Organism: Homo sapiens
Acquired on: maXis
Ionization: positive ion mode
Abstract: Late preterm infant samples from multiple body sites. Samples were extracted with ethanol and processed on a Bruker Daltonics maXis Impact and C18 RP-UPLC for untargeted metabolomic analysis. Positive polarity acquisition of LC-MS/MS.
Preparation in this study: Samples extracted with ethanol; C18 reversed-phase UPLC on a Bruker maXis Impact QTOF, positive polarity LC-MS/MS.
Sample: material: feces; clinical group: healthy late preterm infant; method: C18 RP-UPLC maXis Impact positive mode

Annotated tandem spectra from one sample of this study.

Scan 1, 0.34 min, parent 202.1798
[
mz=81.070 int=7 C6H9+
mz=84.082 int=59 C5H10N+
mz=85.065 int=14 C5H9O+
mz=102.092 int=100 C5H12NO+
mz=103.093 int=5
mz=123.116 int=9 C9H15+ (loss of C2H9NO2)
mz=130.088 int=5
mz=143.073 int=3
mz=146.119 int=3 C7H16NO2+ (loss of C4H8)
mz=202.180 int=36 precursor
]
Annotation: Tentative: 4-Hydroxy-1-(2-hydroxyethyl)-2,2,6,6-tetramethylpiperidine (C11H23NO2, [M+H]+), CC1(C)CC(O)CC(C)(C)N1CCO, or a close isomer.

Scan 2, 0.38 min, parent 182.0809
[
mz=91.055 int=100 C7H7+ benzyl/tropylium
mz=95.050 int=74 C6H7O+ (*c1ccc(O)cc1)
mz=105.045 int=16
mz=107.049 int=29 C7H7O+ hydroxybenzyl
mz=118.066 int=10 C8H8N+ (loss of CH2O2 + H2O)
mz=119.049 int=76 C8H7O+ (loss of CH5NO2)
mz=120.054 int=10
mz=123.045 int=58 C7H7O2+ (loss of C2H5NO)
mz=136.076 int=81 C8H10NO+ tyrosine immonium
mz=149.029 int=11
]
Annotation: [M+H]+, C9H11NO3, NC(Cc1ccc(O)cc1)C(=O)O, Tyrosine [level 2] Regioisomers cannot be ruled out by MS2.

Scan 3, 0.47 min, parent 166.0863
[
mz=79.056 int=5 C6H7+ (*c1ccccc1)
mz=91.055 int=9 C7H7+ benzyl/tropylium
mz=93.070 int=8 C7H9+ (*Cc1ccccc1)
mz=95.050 int=6 C6H7O+ (loss of C3H5NO)
mz=103.055 int=76 C8H7+ (loss of CH5NO2)
mz=104.058 int=7
mz=105.044 int=8
mz=107.049 int=4 C7H7O+ (loss of C2H5NO)
mz=120.081 int=100 C8H10N+ phenylalanine immonium
mz=121.084 int=11
]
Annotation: [M+H]+ of Phenylalanine (C9H11NO2); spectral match. NC(Cc1ccccc1)C(=O)O Isomers are not excluded.

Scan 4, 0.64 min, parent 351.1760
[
mz=86.098 int=14 C5H12N+
mz=108.044 int=23 C6H6NO+
mz=132.102 int=29 C6H14NO2+
mz=140.070 int=20 C7H10NO2+
mz=143.117 int=16 C7H15N2O+
mz=156.065 int=22 C7H10NO3+
mz=221.128 int=55 C12H17N2O2+
mz=267.133 int=100 C13H19N2O4+ (loss of CH8O4)
mz=297.145 int=21 C14H21N2O5+ (loss of 3 H2O)
mz=315.155 int=26 C14H23N2O6+ (loss of 2 H2O)
]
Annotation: Ion C14H27N2O8+, likely [M+H]+ of C14H26N2O8; structure open. Class: Carboxylic acids and derivatives. (p = 0.96)

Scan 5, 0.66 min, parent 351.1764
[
mz=86.098 int=17 C5H12N+
mz=108.044 int=26 C6H6NO+
mz=132.102 int=47 C6H14NO2+
mz=140.070 int=24 C7H10NO2+
mz=143.118 int=23 C7H15N2O+
mz=156.066 int=17 C7H10NO3+
mz=221.128 int=63 C12H17N2O2+
mz=267.134 int=100 C13H19N2O4+ (loss of CH8O4)
mz=268.138 int=15
mz=315.155 int=27 C14H23N2O6+ (loss of 2 H2O)
]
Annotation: Ion C14H27N2O8+, likely [M+H]+ of C14H26N2O8; structure open. (p = 0.95)

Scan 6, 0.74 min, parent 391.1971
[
mz=84.081 int=36 C5H10N+
mz=129.102 int=49 C6H13N2O+
mz=130.065 int=22 C9H8N+
mz=130.086 int=38 C6H12NO2+
mz=147.113 int=24 C6H15N2O2+
mz=175.086 int=65 C10H11N2O+
mz=203.081 int=100 C11H11N2O2+
mz=245.091 int=86
mz=246.095 int=19
mz=391.197 int=51 precursor
]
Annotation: Ion C19H27N4O5+, likely [M+H]+ of C19H26N4O5; structure open. (p = 0.97).
Chance of each structure for C19H26N4O5 [M+H]+: NCCCCC(NC(=O)CC1NC(=O)C(Cc2ccccc2)NC1=O)C(=O)O (in silico) (0.19); something else (0.81)

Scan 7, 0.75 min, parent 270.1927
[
mz=86.097 int=5 C5H12N+
mz=98.060 int=24 C5H8NO+
mz=138.127 int=10 C9H16N+
mz=141.104 int=8 C7H13N2O+
mz=166.124 int=13 C10H16NO+
mz=183.150 int=58 C10H19N2O+ (loss of C2H5N3O)
mz=211.143 int=100
mz=212.147 int=7
mz=215.025 int=5
mz=270.192 int=25 precursor
]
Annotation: Ion C12H24N5O2+, likely [M+H]+ of C12H23N5O2; structure open. (p = 0.97).
Chance of each structure for C12H23N5O2 [M+H]+: cyclo(L-Leu-Arg), CC(C)CC1NC(=O)C(CCCNC(=N)N)NC1=O (0.44); CCC(C)C1NC(=O)C(CCCNC(=N)N)NC1=O (in silico) (0.07); something else (0.49)

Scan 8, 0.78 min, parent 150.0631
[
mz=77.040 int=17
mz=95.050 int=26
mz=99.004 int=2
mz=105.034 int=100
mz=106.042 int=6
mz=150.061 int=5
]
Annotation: No annotation.

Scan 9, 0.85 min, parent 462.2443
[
mz=164.105 int=11
mz=187.108 int=25 C8H15N2O3+
mz=212.128 int=18 C11H18NO3+
mz=230.138 int=100 C11H20NO4+
mz=231.142 int=16
mz=248.149 int=13 C11H22NO5+
mz=309.179 int=8
mz=313.140 int=11 C14H21N2O6+
mz=378.203 int=13 C19H28N3O5+ (loss of CH8O4)
mz=426.223 int=23 C20H32N3O7+ (loss of 2 H2O)
]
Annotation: Ion C20H36N3O9+, likely [M+H]+ of C20H35N3O9; structure open. (p = 0.96).
Chance of each structure for C20H35N3O9 [M+H]+: CCC(C)C(NCC(=O)C(O)C(O)C(O)CO)C(=O)N1CCCC1C(=O)NC(C)C(=O)O (in silico) (0.09); CC(C)CC(NCC(=O)C(O)C(O)C(O)CO)C(=O)N1CCCC1C(=O)NC(C)C(=O)O (in silico) (0.09); something else (0.82)

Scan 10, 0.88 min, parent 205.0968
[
mz=115.055 int=19 C9H7+ (loss of C2H6N2O2)
mz=118.065 int=100 C8H8N+ (*c1c[nH]c2ccccc12)
mz=130.065 int=17 C9H8N+ indolylmethyl (quinolinium)
mz=132.081 int=30 C9H10N+ (*Cc1c[nH]c2ccccc12)
mz=142.065 int=26 C10H8N+ (loss of CH5NO2)
mz=143.073 int=50
mz=144.080 int=51 C10H10N+ (loss of CH3NO2)
mz=146.060 int=96 C9H8NO+ (loss of C2H5NO)
mz=170.059 int=19 C11H8NO+ (loss of H2O + NH3)
mz=188.071 int=16 C11H10NO2+ (loss of NH3)
]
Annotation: Level 2: Tryptophan | C11H12N2O2 | [M+H]+ | NC(Cc1c[nH]c2ccccc12)C(=O)O Isomers are not excluded.

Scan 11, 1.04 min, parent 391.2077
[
mz=116.072 int=8 C5H10NO2+
mz=164.107 int=7 C10H14NO+
mz=212.128 int=12 C11H18NO3+
mz=230.139 int=100 C11H20NO4+
mz=231.141 int=11
mz=242.101 int=5 C11H16NO5+
mz=248.149 int=6 C11H22NO5+
mz=307.165 int=19 C16H23N2O4+ (loss of CH8O4)
mz=355.187 int=21 C17H27N2O6+ (loss of 2 H2O)
mz=373.196 int=6 C17H29N2O7+ (loss of H2O)
]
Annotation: Ion C17H31N2O8+, likely [M+H]+ of C17H30N2O8; structure open. (p = 0.94).
Chance of each structure for C17H30N2O8 [M+H]+: CC(C)CC(NCC(=O)C(O)C(O)C(O)CO)C(=O)N1CCCC1C(=O)O (in silico) (0.17); CCC(C)C(NCC(=O)C(O)C(O)C(O)CO)C(=O)N1CCCC1C(=O)O (in silico) (0.03); something else (0.80)

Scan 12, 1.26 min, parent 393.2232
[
mz=150.092 int=21 C9H12NO+
mz=198.113 int=25 C10H16NO3+
mz=212.129 int=21 C11H18NO3+
mz=216.123 int=62 C10H18NO4+
mz=230.139 int=100 C11H20NO4+
mz=307.166 int=26 C16H23N2O4+ (loss of CH10O4)
mz=309.182 int=39 C16H25N2O4+ (loss of CH8O4)
mz=339.191 int=16 C17H27N2O5+ (loss of 3 H2O)
mz=355.187 int=16
mz=357.201 int=20 C17H29N2O6+ (loss of 2 H2O)
]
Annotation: Ion C17H33N2O8+, likely [M+H]+ of C17H32N2O8; structure open. (p = 0.96)

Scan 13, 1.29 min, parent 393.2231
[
mz=150.091 int=34 C9H12NO+
mz=182.118 int=21 C10H16NO2+
mz=198.113 int=32 C10H16NO3+
mz=212.127 int=17 C11H18NO3+
mz=216.123 int=100 C10H18NO4+
mz=230.139 int=85 C11H20NO4+
mz=309.181 int=67 C16H25N2O4+ (loss of CH8O4)
mz=339.191 int=16 C17H27N2O5+ (loss of 3 H2O)
mz=355.186 int=16
mz=357.201 int=29 C17H29N2O6+ (loss of 2 H2O)
]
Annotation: Ion C17H33N2O8+, likely [M+H]+ of C17H32N2O8; structure open. Class: Carboxylic acids and derivatives. (p = 0.98)

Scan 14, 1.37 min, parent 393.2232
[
mz=150.091 int=56 C9H12NO+
mz=180.102 int=17 C10H14NO2+
mz=182.116 int=19 C10H16NO2+
mz=198.112 int=33 C10H16NO3+
mz=210.112 int=12 C11H16NO3+
mz=216.123 int=100 C10H18NO4+
mz=230.138 int=50 C11H20NO4+
mz=309.181 int=77 C16H25N2O4+ (loss of CH8O4)
mz=339.191 int=19 C17H27N2O5+ (loss of 3 H2O)
mz=357.201 int=25 C17H29N2O6+ (loss of 2 H2O)
]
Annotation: Ion C17H33N2O8+, likely [M+H]+ of C17H32N2O8; structure open. (p = 0.98)

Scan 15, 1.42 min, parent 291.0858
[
mz=119.050 int=7 C8H7O+
mz=123.044 int=53 C7H7O2+
mz=139.039 int=100 C7H7O3+
mz=143.048 int=7
mz=147.045 int=27 C9H7O2+
mz=161.062 int=17 C10H9O2+
mz=165.057 int=7 C9H9O3+
mz=179.069 int=6 C10H11O3+
mz=207.063 int=13
mz=259.118 int=15
]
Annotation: [M+H]+, C15H14O6, Oc1cc(O)c2c(c1)OC(c1ccc(O)c(O)c1)C(O)C2, epicatechin [level 2] Could also be 3`,4,4`,5,7-Pentahydroxyflavan (Oc1cc(O)c2c(c1)OC(c1ccc(O)c(O)c1)CC2O).

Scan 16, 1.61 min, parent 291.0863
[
mz=119.050 int=7 C8H7O+
mz=123.044 int=72 C7H7O2+
mz=124.048 int=6
mz=139.039 int=100 C7H7O3+
mz=140.042 int=7
mz=143.048 int=6 C10H7O+
mz=147.044 int=35 C9H7O2+
mz=161.059 int=24 C10H9O2+
mz=179.069 int=9 C10H11O3+
mz=207.065 int=16 C11H11O4+ (loss of C4H4O2)
]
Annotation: Level 2: epicatechin | C15H14O6 | [M+H]+ | Oc1cc(O)c2c(c1)OC(c1ccc(O)c(O)c1)C(O)C2 Ambiguous: 3`,4,4`,5,7-Pentahydroxyflavan (Oc1cc(O)c2c(c1)OC(c1ccc(O)c(O)c1)CC2O) fits too.

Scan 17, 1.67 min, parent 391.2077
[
mz=150.092 int=14 C9H12NO+
mz=212.128 int=17 C11H18NO3+
mz=216.123 int=16 C10H18NO4+
mz=230.138 int=100 C11H20NO4+
mz=231.141 int=10
mz=248.147 int=8 C11H22NO5+
mz=307.164 int=21 C16H23N2O4+ (loss of CH8O4)
mz=309.182 int=19 C16H25N2O4+ (loss of CH6O4)
mz=355.187 int=23 C17H27N2O6+ (loss of 2 H2O)
mz=373.192 int=10
]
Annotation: Ion C17H31N2O8+, likely [M+H]+ of C17H30N2O8; structure open. (p = 0.97).
Chance of each structure for C17H30N2O8 [M+H]+: CC(C)CC(NCC(=O)C(O)C(O)C(O)CO)C(=O)N1CCCC1C(=O)O (in silico) (0.12); CCC(C)C(NCC(=O)C(O)C(O)C(O)CO)C(=O)N1CCCC1C(=O)O (in silico) (0.04); something else (0.84)

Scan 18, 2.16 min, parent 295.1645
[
mz=91.055 int=12 C7H7+
mz=105.035 int=7 C7H5O+
mz=119.049 int=19 C8H7O+
mz=136.076 int=100 C8H10NO+
mz=137.080 int=10
mz=197.015 int=9
mz=215.019 int=4
]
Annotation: H-Tyr-Leu-OH, CC(C)CC(NC(=O)C(N)Cc1ccc(O)cc1)C(=O)O or a close isomer (C15H22N2O4, [M+H]+). Class: Carboxylic acids and derivatives. (p = 0.94).
Chance of each structure for C15H22N2O4 [M+H]+: H-Tyr-Leu-OH, CC(C)CC(NC(=O)C(N)Cc1ccc(O)cc1)C(=O)O (0.40); H-Tyr-Ile-OH, CCC(C)C(NC(=O)C(N)Cc1ccc(O)cc1)C(=O)O (0.09); something else (0.51)

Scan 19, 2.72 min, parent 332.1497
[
mz=105.034 int=26 C7H5O+ benzoyl
mz=106.038 int=2
mz=149.060 int=100 C9H9O2+ (*CCOC(=O)c1ccccc1)
mz=150.064 int=10
]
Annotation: Best structure, with high confidence: Diethylene glycol dibenzoate, O=C(OCCOCCOC(=O)c1ccccc1)c1ccccc1 (C18H18O5, [M+NH4]+). (p = 0.97).
Chance of each structure for C18H18O5 [M+NH4]+: Diethylene glycol dibenzoate, O=C(OCCOCCOC(=O)c1ccccc1)c1ccccc1 (0.97); something else (0.03)

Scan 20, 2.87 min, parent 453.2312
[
mz=105.035 int=1
mz=149.060 int=1
mz=435.220 int=62 C19H32N4NaO6+ (loss of H2O)
mz=436.225 int=11
mz=437.225 int=2
mz=451.216 int=6
mz=453.232 int=100 precursor
]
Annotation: Ion C19H34N4NaO7+, likely [M+Na]+ of C19H34N4O7; structure open. Another ion of the same compound would help confirm this. (p = 0.91)

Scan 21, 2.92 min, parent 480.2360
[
mz=164.107 int=35 C10H14NO+
mz=188.070 int=25 C11H10NO2+
mz=205.098 int=14 C11H13N2O2+
mz=212.128 int=24 C11H18NO3+
mz=230.138 int=100 C11H20NO4+
mz=231.142 int=16
mz=396.192 int=72 C22H26N3O4+ (loss of CH8O4)
mz=397.197 int=17
mz=426.204 int=14 C23H28N3O5+ (loss of 3 H2O)
mz=444.213 int=42 C23H30N3O6+ (loss of 2 H2O)
]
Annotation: Ion C23H34N3O8+, likely [M+H]+ of C23H33N3O8; structure open. (p = 0.94).
Chance of each structure for C23H33N3O8 [M+H]+: CC(C)CC(NCC(=O)C(O)C(O)C(O)CO)C(=O)NC(Cc1c[nH]c2ccccc12)C(=O)O (in silico) (0.15); CCC(C)C(NCC(=O)C(O)C(O)C(O)CO)C(=O)NC(Cc1c[nH]c2ccccc12)C(=O)O (in silico) (0.04); something else (0.81)

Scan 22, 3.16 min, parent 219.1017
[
mz=128.063 int=31
mz=129.071 int=67 C10H9+ (loss of C3H6O3)
mz=131.085 int=28 C10H11+ (loss of C3H4O3)
mz=141.070 int=67 C11H9+ (loss of C2H6O3)
mz=145.065 int=42 C10H9O+ (loss of C3H6O2)
mz=157.063 int=27 C11H9O+ (loss of C2H6O2)
mz=158.073 int=70
mz=174.067 int=100
mz=186.067 int=27
mz=189.090 int=28 C12H13O2+ (loss of CH2O)
]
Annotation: Composition C13H15O3+; not identified further. (p = 1.00).
Chance of each structure for C13H16O4 [M+H-H2O]+: COc1cc(C2OCC3COCC32)ccc1O (0.23); COc1ccc(C2OCC3COCC32)cc1O (0.09); COc1cc(C23COCC2COC3)ccc1O (0.04); something else (0.64)

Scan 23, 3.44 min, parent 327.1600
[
mz=123.082 int=11 C8H11O+
mz=131.048 int=19 C9H7O+
mz=133.066 int=20 C9H9O+
mz=135.081 int=19 C9H11O+
mz=137.059 int=100 C8H9O2+
mz=151.075 int=26 C9H11O2+
mz=163.076 int=29 C10H11O2+
mz=167.070 int=11 C9H11O3+
mz=325.170 int=17
mz=325.198 int=55
]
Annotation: Composition C20H23O4+; not identified further. (p = 1.00).
Chance of each structure: Secoisolariciresinol, COc1cc(CC(CO)C(CO)Cc2ccc(O)c(OC)c2)ccc1O as [M+H-2H2O]+ (0.18); CC=Cc1cc(OC)c2c(c1)C(C)C(c1ccc(O)c(OC)c1)O2 as [M+H]+ (0.07); something else (0.75)

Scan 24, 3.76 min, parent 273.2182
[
mz=84.082 int=100 C5H10N+
mz=85.085 int=4
mz=105.036 int=5
mz=127.112 int=3 C8H15O+ (*C(=O)CCCCCCC)
mz=130.086 int=37 C6H12NO2+ (*C(CCCCN)C(=O)O)
mz=131.092 int=3
mz=147.113 int=11 C6H15N2O2+ (*NC(CCCCN)C(=O)O)
mz=149.059 int=4
mz=181.051 int=4
mz=210.186 int=6 C13H24NO+ (loss of CH5NO2)
]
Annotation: Level 2: Lys-C8:0 | C14H28N2O3 | [M+H]+ | NCCCCC(NC(=O)CCCCCCC)C(=O)O

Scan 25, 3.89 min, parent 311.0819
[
mz=92.050 int=21 C6H6N+
mz=108.045 int=37 C6H6NO+
mz=154.062 int=10 C6H8N3O2+
mz=155.069 int=8
mz=156.012 int=37 C6H6NO2S+
mz=156.077 int=100 C6H10N3O2+
mz=173.059 int=8
mz=218.023 int=7 C6H8N3O4S+ (loss of C6H7N)
mz=245.103 int=10 C12H13N4O2+ (loss of H2O2S)
mz=311.082 int=18 precursor
]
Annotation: Composition C12H15N4O4S+; not identified further. Class: Benzene and substituted derivatives. (p = 1.00)

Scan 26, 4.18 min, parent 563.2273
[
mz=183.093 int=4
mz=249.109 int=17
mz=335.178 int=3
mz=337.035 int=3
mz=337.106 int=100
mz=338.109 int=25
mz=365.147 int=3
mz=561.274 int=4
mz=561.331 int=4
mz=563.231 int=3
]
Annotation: Not annotated.

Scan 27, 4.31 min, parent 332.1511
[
mz=105.034 int=24 C7H5O+ benzoyl
mz=125.060 int=2
mz=149.060 int=100 C9H9O2+ (*CCOC(=O)c1ccccc1)
mz=150.064 int=9
mz=163.114 int=3
mz=209.118 int=7 C12H17O3+
mz=277.182 int=2
]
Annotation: Best structure, with high confidence: Diethylene glycol dibenzoate, O=C(OCCOCCOC(=O)c1ccccc1)c1ccccc1 (C18H18O5, [M+NH4]+). Class: Benzene and substituted derivatives. (p = 0.96).
Chance of each structure for C18H18O5 [M+NH4]+: Diethylene glycol dibenzoate, O=C(OCCOCCOC(=O)c1ccccc1)c1ccccc1 (0.96); something else (0.04)

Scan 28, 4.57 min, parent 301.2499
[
mz=84.082 int=100 C5H10N+
mz=95.088 int=11
mz=105.035 int=15
mz=105.071 int=7
mz=130.086 int=54 C6H12NO2+
mz=131.089 int=8
mz=137.059 int=7
mz=147.113 int=11 C6H15N2O2+
mz=163.078 int=11
mz=238.217 int=8 C15H28NO+ (loss of CH5NO2)
]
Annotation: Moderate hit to Lys-C10:0, CCCCCCCCCC(=O)NC(CCCCN)C(=O)O; C16H32N2O3 as [M+H]+. The formula is firmer than the structure.

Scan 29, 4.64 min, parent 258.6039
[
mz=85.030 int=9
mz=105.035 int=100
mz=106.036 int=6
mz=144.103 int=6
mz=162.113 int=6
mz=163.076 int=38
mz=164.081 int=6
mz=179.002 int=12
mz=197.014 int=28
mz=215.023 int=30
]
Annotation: No confident match or formula.

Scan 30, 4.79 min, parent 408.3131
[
mz=159.118 int=23 C12H15+
mz=199.149 int=24 C15H19+
mz=209.133 int=30 C16H17+
mz=213.165 int=28 C16H21+
mz=227.144 int=39
mz=319.244 int=44 C24H31+ (loss of H11NO4)
mz=337.255 int=90 C24H33O+ (loss of H9NO3)
mz=338.258 int=23
mz=354.281 int=100 C24H36NO+ (loss of 3 H2O)
mz=355.283 int=21
]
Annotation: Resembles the [M+H]+ spectrum of glycocholic acid (CC(CCC(=O)NCC(=O)O)C1CCC2C3C(O)CC4CC(O)CCC4(C)C3CC(O)C12C, m/z 466.3163); the precursor differs by -C2H2O2. Formula C24H41NO4, [M+H]+. The link is tentative.

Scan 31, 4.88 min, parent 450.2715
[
mz=97.102 int=14 C7H13+
mz=125.097 int=35 C8H13O+
mz=171.102 int=21 C9H15O3+
mz=189.113 int=37 C9H17O4+
mz=227.129 int=100 C12H19O4+
mz=228.132 int=13
mz=245.138 int=56 C12H21O5+
mz=246.142 int=7
mz=397.224 int=20 C21H33O7+ (loss of 2 H2O + NH3)
mz=415.235 int=33 C21H35O8+ (loss of H2O + NH3)
]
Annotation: Tentative composition C21H40NO9+.

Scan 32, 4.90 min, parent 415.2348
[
mz=83.087 int=27 C6H11+
mz=97.102 int=59 C7H13+
mz=107.086 int=22 C8H11+
mz=125.097 int=100 C8H13O+
mz=135.082 int=12 C9H11O+
mz=153.092 int=13 C9H13O2+
mz=171.103 int=27 C9H15O3+
mz=189.113 int=47 C9H17O4+
mz=227.129 int=60 C12H19O4+
mz=415.234 int=37 precursor
]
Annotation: Composition C21H35O8+; not identified further. (p = 0.94)

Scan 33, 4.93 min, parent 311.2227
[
mz=105.034 int=56 C7H5O+
mz=107.085 int=8 C8H11+
mz=109.101 int=9 C8H13+
mz=125.097 int=12 C8H13O+
mz=133.101 int=9 C10H13+
mz=135.083 int=8
mz=147.078 int=9
mz=149.060 int=100 C9H9O2+
mz=149.096 int=11 C10H13O+
mz=293.212 int=12 C18H29O3+ (loss of H2O)
]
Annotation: Tentative composition C18H31O4+. (p = 0.72)

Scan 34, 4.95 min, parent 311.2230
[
mz=93.073 int=11
mz=95.086 int=9 C7H11+
mz=105.033 int=34 C7H5O+
mz=107.087 int=11 C8H11+
mz=119.087 int=7 C9H11+
mz=145.102 int=8 C11H13+
mz=149.060 int=100 C9H9O2+
mz=165.092 int=7 C10H13O2+
mz=193.123 int=8 C12H17O2+
mz=293.208 int=12 C18H29O3+ (loss of H2O)
]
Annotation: Composition C18H31O4+; not identified further. (p = 0.99)

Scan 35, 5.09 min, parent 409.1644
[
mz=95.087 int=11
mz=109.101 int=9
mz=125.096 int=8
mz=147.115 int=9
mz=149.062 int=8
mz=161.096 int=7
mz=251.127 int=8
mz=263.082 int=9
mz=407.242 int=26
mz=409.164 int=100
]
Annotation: No confident match or formula.

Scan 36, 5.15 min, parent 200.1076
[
mz=106.066 int=17 C7H8N+ (loss of C6H6O)
mz=107.072 int=14
mz=108.045 int=15 C6H6NO+ (loss of C7H8)
mz=109.053 int=100
mz=154.067 int=11 C11H8N+ (loss of C2H6O)
mz=155.074 int=12
mz=170.095 int=7 C12H12N+ (loss of CH2O)
mz=185.086 int=6
mz=198.093 int=13
mz=200.108 int=25 precursor
]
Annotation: Ion C13H14NO+, likely [M+H]+ of C13H13NO; structure open. Class: Benzene and substituted derivatives. (p = 0.96)

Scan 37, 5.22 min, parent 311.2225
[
mz=79.056 int=7 C6H7+
mz=93.070 int=6 C7H9+
mz=105.035 int=50 C7H5O+
mz=105.071 int=7 C8H9+
mz=107.051 int=6 C7H7O+
mz=107.087 int=10 C8H11+
mz=121.103 int=7 C9H13+
mz=147.120 int=7
mz=149.060 int=100 C9H9O2+
mz=149.096 int=6 C10H13O+
]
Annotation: Composition C18H31O4+; not identified further. (p = 0.99)

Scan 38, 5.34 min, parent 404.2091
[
mz=93.071 int=18 C7H9+
mz=105.046 int=6
mz=105.071 int=100 C8H9+
mz=106.074 int=9
mz=111.045 int=8 C6H7O2+
mz=121.066 int=67 C8H9O+
mz=122.069 int=5
mz=129.056 int=15 C6H9O3+
mz=147.067 int=10 C6H11O4+
mz=383.176 int=6
]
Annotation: Ion C22H30NO6+, likely [M+NH4]+ of C22H26O6; structure open. (p = 0.95).
Chance of each structure for C22H26O6 [M+NH4]+: Cc1ccc(C2OC3COC(c4ccc(C)cc4)OC3C(C(O)CO)O2)cc1 (0.47); Cc1ccc(C2OCC(C(O)C(O)C3COC(c4ccc(C)cc4)O3)O2)cc1 (0.09); Cc1ccccc1C1OC2COC(c3ccccc3C)OC2C(C(O)CO)O1 (0.04); Cc1ccc(C2OCC(C3OC(c4ccc(C)cc4)OC3C(O)CO)O2)cc1 (0.03); something else (0.37)
